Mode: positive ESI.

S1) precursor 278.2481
79.0545	16	C6H7+ (loss of C12H25NO)
81.0701	93	C6H9+ (loss of C12H23NO)
93.0700	30	C7H9+ (loss of C11H23NO)
95.0856	100	C7H11+ (loss of C11H21NO)
107.0856	28	C8H11+ (loss of C10H21NO)
109.1013	53	C8H13+ (loss of C10H19NO)
121.1013	39	C9H13+ (loss of C9H19NO)
123.1171	26	C9H15+ (loss of C9H17NO)
135.1169	28	C10H15+ (loss of C8H17NO)
137.1323	18	C10H17+ (loss of C8H15NO)
145.1013	18	C11H13+ (loss of C7H19NO)
149.1326	25	C11H17+ (loss of C7H15NO)
163.1482	32	C12H19+ (loss of C6H13NO)
173.1326	21
177.1646	18	C13H21+ (loss of C5H11NO)
243.2110	46	C18H27+ (loss of H2O + NH3)
261.2216	67	C18H29O+ (loss of NH3)
278.2477	31	C18H32NO+ (precursor)
Call: Composition C18H32NO+; not identified further. (p = 0.96). Retention time: 275 s.

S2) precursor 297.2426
79.0544	12	C6H7+
81.0701	64	C6H9+
93.0700	22	C7H9+
95.0856	62	C7H11+
99.0805	36	C6H11O+ (loss of C12H22O2)
107.0856	15	C8H11+ (loss of C10H22O3)
109.1013	31	C8H13+ (loss of C10H20O3)
121.1012	30	C9H13+ (loss of C9H20O3)
123.1169	22	C9H15+ (loss of C9H18O3)
135.1168	13	C10H15+ (loss of C8H18O3)
137.1325	10	C10H17+ (loss of C8H16O3)
139.1118	18	C9H15O+ (loss of C9H18O2)
147.1169	32	C11H15+ (loss of C7H18O3)
165.1276	10	C11H17O+ (loss of C7H16O2)
232.9283	14
243.2111	11	C18H27+ (loss of 3 H2O)
261.2216	23	C18H29O+ (loss of 2 H2O)
279.2321	100	C18H31O2+ (loss of H2O)
Call: Composition C18H33O3+; not identified further. (p = 1.00). Retention time: 249 s.

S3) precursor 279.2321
80.9481	24
81.0701	100	C6H9+ (loss of C12H22O2)
85.1014	14	C6H13+ (loss of C12H18O2)
91.0545	10	C7H7+ (loss of C11H24O2)
93.0701	17	C7H9+ (loss of C11H22O2)
95.0856	95	C7H11+ (loss of C11H20O2)
107.0855	13	C8H11+ (loss of C10H20O2)
109.1013	59	C8H13+ (loss of C10H18O2)
113.0961	20	C7H13O+ (loss of C11H18O)
121.1012	19	C9H13+ (loss of C9H18O2)
123.1169	47	C9H15+ (loss of C9H16O2)
127.1116	10	C8H15O+ (loss of C10H16O)
133.1014	20	C10H13+ (loss of C8H18O2)
135.1167	16	C10H15+ (loss of C8H16O2)
137.1325	14	C10H17+ (loss of C8H14O2)
149.1323	14	C11H17+ (loss of C7H14O2)
261.2234	14
279.2321	92	C18H31O2+ (precursor)
Call: Composition C18H31O2+; not identified further. (p = 1.00). Retention time: 246 s.

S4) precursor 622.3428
83.0494	100	C5H7O+
87.0443	3
101.0599	45	C5H9O2+
119.0703	2
169.0862	14	C9H13O3+
183.1018	23	C10H15O3+
187.0966	7	C9H15O4+
201.1123	8	C10H17O4+
269.1398	3
283.1548	2
287.1493	6	C14H23O6+
301.1654	3
305.1603	2
Call: Likely formula C29H48O13 ([M+NH4]+, ion C29H52NO13+). (p = 0.98). Retention time: 282 s.

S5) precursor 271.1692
81.0701	15	C6H9+ (loss of C12H14O2)
93.0699	30	C7H9+ (loss of C11H14O2)
95.0857	23	C7H11+ (loss of C11H12O2)
105.0697	30	C8H9+ (loss of C10H14O2)
107.0855	20	C8H11+ (loss of C10H12O2)
109.0650	100	C7H9O+ (loss of C11H14O)
131.0856	23	C10H11+ (loss of C8H12O2)
135.0807	59	C9H11O+ (loss of C9H12O)
143.0860	35	C11H11+ (loss of C7H12O2)
145.1011	38	C11H13+ (loss of C7H10O2)
149.0962	16	C10H13O+ (loss of C8H10O)
157.1018	16	C12H13+ (loss of C6H10O2)
169.1017	17	C13H13+ (loss of C5H10O2)
171.1167	41	C13H15+ (loss of C5H8O2)
180.0922	14
195.1171	46	C15H15+ (loss of C3H8O2)
211.1481	16	C16H19+ (loss of C2H4O2)
213.1273	44	C15H17O+ (loss of C3H6O)
Call: Composition C18H23O2+; not identified further. (p = 0.99). Retention time: 278 s.

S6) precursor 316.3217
100.1122	12	C6H14N+
112.1121	1	C7H14N+
130.1229	1	C7H16NO+ (loss of C12H26O)
130.1593	1	C8H20N+ (loss of C11H22O2)
142.1592	15	C9H20N+ (loss of C10H22O2)
149.0599	1
150.0631	1
168.1747	4	C11H22N+ (loss of C8H20O2)
186.1854	10	C11H24NO+ (loss of C8H18O)
219.1757	1
260.2588	1	C15H34NO2+ (loss of C4H8)
298.3108	1	C19H40NO+ (loss of H2O)
316.3213	100	C19H42NO2+ (precursor)
Call: Likely formula C19H41NO2 ([M+H]+, ion C19H42NO2+). (p = 0.99). Retention time: 272 s.
Structure candidates for C19H41NO2 [M+H]+, most likely first: 1-(dibutylamino)-3-octoxypropan-2-ol, CCCCCCCCOCC(O)CN(CCCC)CCCC 0.41; not listed 0.59

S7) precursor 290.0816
121.0286	2	C7H5O2+ (loss of C11H7NO)
131.0858	1
168.0445	6	C11H6NO+ (loss of C7H6O2)
206.0966	2	C15H12N+ (loss of C3O3)
216.0826	1
220.0763	1	C15H10NO+ (loss of C3H2O2)
233.0850	1
234.0918	4	C16H12NO+ (loss of C2O2)
242.2477	5
244.0755	2	C17H10NO+ (loss of CH2O2)
262.0868	13	C17H12NO2+ (loss of CO)
272.0705	7	C18H10NO2+ (loss of H2O)
290.0814	100	C18H12NO3+ (precursor)
Call: Likely formula C18H11NO3 ([M+H]+, ion C18H12NO3+). (p = 0.95). Retention time: 253 s.

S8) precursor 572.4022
81.0702	5	C6H9+
115.0756	36	C6H11O2+
117.0912	100	C6H13O2+
132.0202	5
136.0941	5
175.1325	28	C9H19O3+
233.1764	13
Call: Likely formula C27H54O11 ([M+NH4]+, ion C27H58NO11+). (p = 0.95). Retention time: 260 s.

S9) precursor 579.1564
107.0491	7	C7H7O+
133.0644	8	C9H9O+
234.0917	16	C16H12NO+
236.0708	100	C15H10NO2+
250.0870	10	C16H12NO2+
254.0811	10	C15H12NO3+
264.0659	71	C16H10NO3+
274.0857	16	C18H12NO2+
282.0750	19	C16H12NO4+
314.0816	98	C20H12NO3+
330.0768	45	C20H12NO4+
429.1250	12	C28H17N2O3+ (loss of C8H6O3)
457.1223	7
505.1552	9	C34H21N2O3+ (loss of C2H2O3)
523.1655	8	C34H23N2O4+ (loss of C2O2)
533.1521	12	C35H21N2O4+ (loss of CH2O2)
551.1621	37	C35H23N2O5+ (loss of CO)
579.1538	64	C36H23N2O6+ (precursor)
Call: Likely formula C36H22N2O6 ([M+H]+, ion C36H23N2O6+). (p = 0.92). Retention time: 248 s.

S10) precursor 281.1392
81.0337	4
83.0493	10	C5H7O+ (loss of C10H14O4)
85.0285	10	C4H5O2+ (loss of C11H16O3)
91.0390	5	C3H7O3+ (loss of C12H14O2)
91.0542	3
105.0698	2
107.0856	51	C8H11+ (loss of C7H10O5)
111.0441	8	C6H7O2+ (loss of C9H14O3)
119.0855	8	C9H11+ (loss of C6H10O5)
129.0546	9	C6H9O3+ (loss of C9H12O2)
135.0805	100	C9H11O+ (loss of C6H10O4)
147.0651	6	C6H11O4+ (loss of C9H10O)
Call: Composition C15H21O5+; not identified further. (p = 0.99). Retention time: 267 s.
Structure candidates for C15H22O6 [M+H-H2O]+, most likely first: Cc1ccc(C2OC(CO)C(O)C(C(O)CO)O2)cc1C 0.09; Cc1ccc(C2OCC(O)C(C(O)C(O)CO)O2)c(C)c1 0.05; not listed 0.86

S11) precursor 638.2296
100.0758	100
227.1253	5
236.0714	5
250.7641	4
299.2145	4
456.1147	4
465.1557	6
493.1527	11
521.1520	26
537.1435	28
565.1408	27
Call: Unknown. Retention time: 284 s.

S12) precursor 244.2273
81.0701	26	C6H9+ (loss of C8H21NO2)
83.0858	50	C6H11+ (loss of C8H19NO2)
93.0700	14	C7H9+ (loss of C7H21NO2)
95.0856	29	C7H11+ (loss of C7H19NO2)
97.0649	17	C6H9O+ (loss of C8H21NO)
97.1013	45	C7H13+ (loss of C7H17NO2)
100.0759	23	C5H10NO+ (loss of C9H20O)
107.0857	16	C8H11+ (loss of C6H19NO2)
109.1013	31	C8H13+ (loss of C6H17NO2)
111.0805	21	C7H11O+ (loss of C7H19NO)
111.1170	28	C8H15+ (loss of C6H15NO2)
114.0916	21	C6H12NO+ (loss of C8H18O)
121.1012	29	C9H13+ (loss of C5H17NO2)
135.1169	39
149.1326	18	C11H17+ (loss of C3H13NO2)
191.1797	75	C14H23+ (loss of 2 H2O + NH3)
209.1901	52	C14H25O+ (loss of H2O + NH3)
226.2169	100	C14H28NO+ (loss of H2O)
Call: Composition C14H30NO2+; not identified further. (p = 1.00). Retention time: 280 s.

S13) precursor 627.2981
209.0790	13	C9H14NaO4+
223.0944	23	C10H16NaO4+
241.1047	14	C10H18NaO5+
292.0157	2
309.1308	29	C14H22NaO6+
323.1468	17	C15H24NaO6+
327.1416	8	C14H24NaO7+
341.1579	16	C15H26NaO7+
409.1836	23	C19H30NaO8+
423.1986	4	C20H32NaO8+
427.1944	9	C19H32NaO9+
441.2094	5	C20H34NaO9+ (loss of C9H14O4)
509.2363	9
524.2748	3
527.2488	8
591.4327	3
627.2991	100	C29H48NaO13+ (precursor)
Call: Likely formula C29H48O13 ([M+Na]+, ion C29H48NaO13+). (p = 0.92). Retention time: 282 s.

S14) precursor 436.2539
83.0494	100	C5H7O+
101.0598	67	C5H9O2+
119.0701	6	C5H11O3+
183.1017	17	C10H15O3+
201.1124	20	C10H17O4+
219.1234	6	C10H19O5+
301.1656	4
319.1752	3
Call: Likely formula C20H34O9 ([M+NH4]+, ion C20H38NO9+). (p = 0.99). Retention time: 247 s.

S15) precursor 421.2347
91.9045	2
93.9331	2
133.1013	2	C10H13+
158.0344	2	C8H7NaO2+•
283.1669	3	C17H24NaO2+ (loss of C8H10O2)
312.1693	3	C18H25NaO3+•
347.1624	22	C21H24NaO3+ (loss of C4H10O)
389.1295	14
393.1212	3
403.2246	14	C25H32NaO3+ (loss of H2O)
421.2350	100	C25H34NaO4+ (precursor)
Call: Composition C25H34NaO4+; not identified further. This ion alone may not settle the call. (p = 0.97). Retention time: 251 s.

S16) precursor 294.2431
79.0546	54	C6H7+
81.0702	100	C6H9+
91.0543	31	C7H7+
93.0700	95	C7H9+
95.0857	69	C7H11+ (loss of C11H21NO2)
107.0857	77	C8H11+ (loss of C10H21NO2)
109.1013	49	C8H13+ (loss of C10H19NO2)
121.1013	64	C9H13+ (loss of C9H19NO2)
123.1171	26	C9H15+ (loss of C9H17NO2)
131.0860	46	C10H11+ (loss of C8H21NO2)
133.1008	35	C10H13+ (loss of C8H19NO2)
135.1169	72	C10H15+ (loss of C8H17NO2)
145.1013	28	C11H13+ (loss of C7H19NO2)
149.1329	66	C11H17+ (loss of C7H15NO2)
159.1174	40	C12H15+ (loss of C6H17NO2)
215.1797	59	C16H23+ (loss of C2H9NO2)
233.1902	49	C16H25O+ (loss of C2H7NO)
294.2432	54	C18H32NO2+ (precursor)
Call: Composition C18H32NO2+; not identified further. (p = 0.98). Retention time: 282 s.

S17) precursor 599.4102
93.0700	30	C7H9+
105.0700	27	C8H9+
107.0856	41	C8H11+
119.0857	37	C9H11+
121.1012	49	C9H13+
133.1013	32	C10H13+
143.0857	27	C11H11+
145.1014	38	C11H13+
157.1012	38	C12H13+
165.0912	45	C10H13O2+
167.1068	30	C10H15O2+
171.1168	31	C13H15+
183.1171	26	C14H15+
203.1433	45	C14H19O+
221.1541	69	C14H21O2+
233.1538	75	C15H21O2+
507.3474	98	C33H47O4+ (loss of C7H8)
599.4105	100	C40H55O4+ (precursor)
Call: Best ion formula, uncertain: C40H55O4+. (p = 0.79). Retention time: 274 s.

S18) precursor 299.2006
95.0856	24	C7H11+
117.0700	21	C9H9+ (loss of C11H18O2)
119.0855	18	C9H11+ (loss of C11H16O2)
129.0699	29	C10H9+ (loss of C10H18O2)
131.0855	24	C10H11+ (loss of C10H16O2)
143.0856	25	C11H11+ (loss of C9H16O2)
145.1012	21	C11H13+ (loss of C9H14O2)
157.1013	26	C12H13+ (loss of C8H14O2)
169.1012	23	C13H13+ (loss of C7H14O2)
171.1171	26	C13H15+ (loss of C7H12O2)
183.1169	23	C14H15+ (loss of C6H12O2)
185.0963	20	C13H13O+ (loss of C7H14O)
187.1118	31	C13H15O+ (loss of C7H12O)
211.1118	19	C15H15O+ (loss of C5H12O)
229.1225	26	C15H17O2+ (loss of C5H10)
263.1800	17	C20H23+ (loss of 2 H2O)
281.1904	29	C20H25O+ (loss of H2O)
299.2009	100	C20H27O2+ (precursor)
Call: Composition C20H27O2+; not identified further. (p = 1.00). Retention time: 245 s.

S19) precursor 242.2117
81.0701	14	C6H9+ (loss of C8H19NO2)
83.0858	10	C6H11+ (loss of C8H17NO2)
93.0700	9	C7H9+ (loss of C7H19NO2)
95.0856	24	C7H11+ (loss of C7H17NO2)
97.1013	4	C7H13+ (loss of C7H15NO2)
105.0699	4	C8H9+ (loss of C6H19NO2)
107.0858	4	C8H11+ (loss of C6H17NO2)
109.1013	15	C8H13+ (loss of C6H15NO2)
111.0806	4	C7H11O+ (loss of C7H17NO)
119.0857	6	C9H11+ (loss of C5H17NO2)
133.1013	8	C10H13+ (loss of C4H15NO2)
147.1169	5	C11H15+ (loss of C3H13NO2)
175.1482	12	C13H19+ (loss of CH9NO2)
192.1749	4	C13H22N+ (loss of CH6O2)
193.1590	5	C13H21O+ (loss of CH7NO)
210.1855	29	C13H24NO+ (loss of CH4O)
225.1851	11	C14H25O2+ (loss of NH3)
242.2117	100	C14H28NO2+ (precursor)
Call: Composition C14H28NO2+; not identified further. (p = 1.00). Retention time: 257 s.

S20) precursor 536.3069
83.0494	100	C5H7O+
101.0599	53	C5H9O2+
119.0703	3
183.1018	25	C10H15O3+
201.1123	13	C10H17O4+
219.1230	3
283.1551	2
301.1646	6	C15H25O6+
319.1751	3
Call: Likely formula C25H42O11 ([M+NH4]+, ion C25H46NO11+). (p = 0.94). Retention time: 271 s.

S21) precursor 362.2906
86.0602	5	C4H8NO+
88.0759	13	C4H10NO+
90.9767	3
95.0858	3
102.0550	5	C4H8NO2+
104.0707	5	C4H10NO2+
113.0961	5	C7H13O+
116.0709	4	C5H10NO2+
130.0864	6	C6H12NO2+
149.0598	3
158.0814	4	C7H12NO3+
186.1493	5	C10H20NO2+ (loss of C9H20O3)
204.1603	3
232.1546	100	C11H22NO4+ (loss of C8H18O)
242.2115	4
288.2173	72	C15H30NO4+ (loss of C4H10O)
334.2957	20	C18H40NO4+ (loss of CO)
344.2801	35	C19H38NO4+ (loss of H2O)
Call: Likely formula C19H39NO5 ([M+H]+, ion C19H40NO5+). (p = 0.96). Retention time: 281 s.

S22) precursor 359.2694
95.0857	3
109.1012	4	C8H13+
130.0652	92	C9H8N+
132.0810	5	C9H10N+
156.0812	11	C11H10N+
159.0921	4
168.1747	2
170.0966	5	C12H12N+ (loss of C10H23NO2)
201.1022	4	C12H13N2O+ (loss of C10H22O)
256.2062	9	C18H26N+ (loss of C4H9NO2)
282.2219	100	C20H28N+ (loss of C2H7NO2)
299.2484	32	C20H31N2+ (loss of C2H4O2)
300.2310	2
341.2593	29	C22H33N2O+ (loss of H2O)
359.2705	2	C22H35N2O2+ (precursor)
Call: Likely formula C22H34N2O2 ([M+H]+, ion C22H35N2O2+). (p = 0.99). Retention time: 291 s.
Structure candidates for C22H34N2O2 [M+H]+, most likely first: CCCCCCCCCC(O)C(Cc1c[nH]c2ccccc12)NC(C)=O (in silico) 0.20; not listed 0.80

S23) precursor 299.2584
81.0700	24	C6H9+
83.0858	15	C6H11+
85.1014	13	C6H13+
95.0856	18	C7H11+
97.1011	7	C7H13+
106.0912	4
109.1013	14	C8H13+ (loss of C10H22O3)
111.1164	6	C8H15+ (loss of C10H20O3)
123.1170	10	C9H15+ (loss of C9H20O3)
190.9018	4
243.2326	6	C15H31O2+ (loss of C3H4O)
282.2808	5
299.2586	100	C18H35O3+ (precursor)
Call: Composition C18H35O3+; not identified further. (p = 1.00). Retention time: 288 s.

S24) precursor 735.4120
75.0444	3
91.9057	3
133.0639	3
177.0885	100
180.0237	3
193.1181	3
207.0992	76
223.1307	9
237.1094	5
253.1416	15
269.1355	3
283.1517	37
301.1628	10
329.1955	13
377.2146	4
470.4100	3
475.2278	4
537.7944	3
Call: Unknown. Retention time: 252 s.

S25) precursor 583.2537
91.9051	3
216.1704	2
246.8227	2
333.7336	3
422.2097	4	C26H30O5+•
451.2482	8	C28H35O5+ (loss of C4H4O5)
478.2355	3	C29H34O6+•
479.2424	4	C29H35O6+ (loss of C3H4O4)
506.2342	5
511.2718	25	C30H39O7+ (loss of C2O3)
537.2507	9	C31H37O8+ (loss of CH2O2)
539.2670	18	C31H39O8+ (loss of CO2)
555.2568	3	C31H39O9+ (loss of CO)
565.2393	5
583.2542	100	C32H39O10+ (precursor)
Call: Ion C32H39O10+; neutral C32H38O10, RDBE 14; structure open. Retention time: 276 s.

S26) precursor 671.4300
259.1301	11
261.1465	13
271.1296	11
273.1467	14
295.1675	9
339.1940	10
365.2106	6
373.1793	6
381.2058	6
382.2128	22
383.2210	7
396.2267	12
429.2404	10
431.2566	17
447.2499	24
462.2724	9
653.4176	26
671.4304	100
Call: Not annotated. Retention time: 289 s.

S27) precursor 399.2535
81.0701	3
95.0493	6	C6H7O+
109.1013	100	C8H13+
119.0857	8	C9H11+
127.1118	3
131.0858	3
135.0807	3
147.0805	7	C10H11O+
157.1013	3
159.0807	8	C11H11O+
173.0963	11	C12H13O+
173.1328	4	C13H17+
179.1068	3
201.1276	12	C14H17O+ (loss of C11H18O3)
211.1117	4
229.1226	9	C15H17O2+ (loss of C10H18O2)
381.2417	5	C25H33O3+ (loss of H2O)
399.2532	6	C25H35O4+ (precursor)
Call: Composition C25H35O4+; not identified further. (p = 0.97). Retention time: 278 s.

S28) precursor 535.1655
107.0494	10	C7H7O+
155.0706	12
295.0870	7	C20H11N2O+
361.1338	14	C25H17N2O+ (loss of C10H6O3)
362.1168	13	C25H16NO2+ (loss of C10H7NO2)
383.1173	7	C27H15N2O+ (loss of C8H8O3)
385.1332	26	C27H17N2O+ (loss of C8H6O3)
390.1127	76	C26H16NO3+ (loss of C9H7NO)
395.1198	13	C28H15N2O+ (loss of C7H8O3)
401.1295	11	C27H17N2O2+ (loss of C8H6O2)
411.1146	10	C28H15N2O2+ (loss of C7H8O2)
412.1198	13	C28H16N2O2+•
413.1290	100	C28H17N2O2+ (loss of C7H6O2)
429.1251	34	C28H17N2O3+ (loss of C7H6O)
441.1244	84	C29H17N2O3+ (loss of C6H6O)
479.1771	36	C33H23N2O2+ (loss of C2O2)
507.1704	75	C34H23N2O3+ (loss of CO)
535.1658	83	C35H23N2O4+ (precursor)
Call: Likely formula C35H22N2O4 ([M+H]+, ion C35H23N2O4+). (p = 0.94). Retention time: 263 s.
Structure candidates for C35H22N2O4 [M+H]+, most likely first: O=C1C(=Cc2ccc(O)cc2)c2[nH]c3ccccc3c2C1=C1C(=O)C(c2ccc(O)cc2)c2[nH]c3ccccc3c21 (in silico) 0.14; not listed 0.86

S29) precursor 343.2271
93.0700	100	C7H9+
95.0492	90	C6H7O+
95.0857	46	C7H11+
97.0649	33	C6H9O+
105.0700	66	C8H9+
107.0857	60	C8H11+
109.1014	35	C8H13+
119.0857	78	C9H11+
121.0649	35	C8H9O+
121.1013	52	C9H13+
131.0856	39	C10H11+
133.1013	51	C10H13+
145.1013	63	C11H13+ (loss of C11H18O3)
157.1014	56	C12H13+ (loss of C10H18O3)
159.1171	57	C12H15+ (loss of C10H16O3)
161.0962	33	C11H13O+ (loss of C11H18O2)
171.1170	36	C13H15+ (loss of C9H16O3)
173.1327	38	C13H17+ (loss of C9H14O3)
Call: Composition C22H31O3+; not identified further. (p = 1.00). Retention time: 277 s.

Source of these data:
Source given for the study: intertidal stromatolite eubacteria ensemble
Mass spectrometer: Q Exactive
Preparation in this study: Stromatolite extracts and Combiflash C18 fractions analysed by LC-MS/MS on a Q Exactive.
Setting: intertidal pool
Data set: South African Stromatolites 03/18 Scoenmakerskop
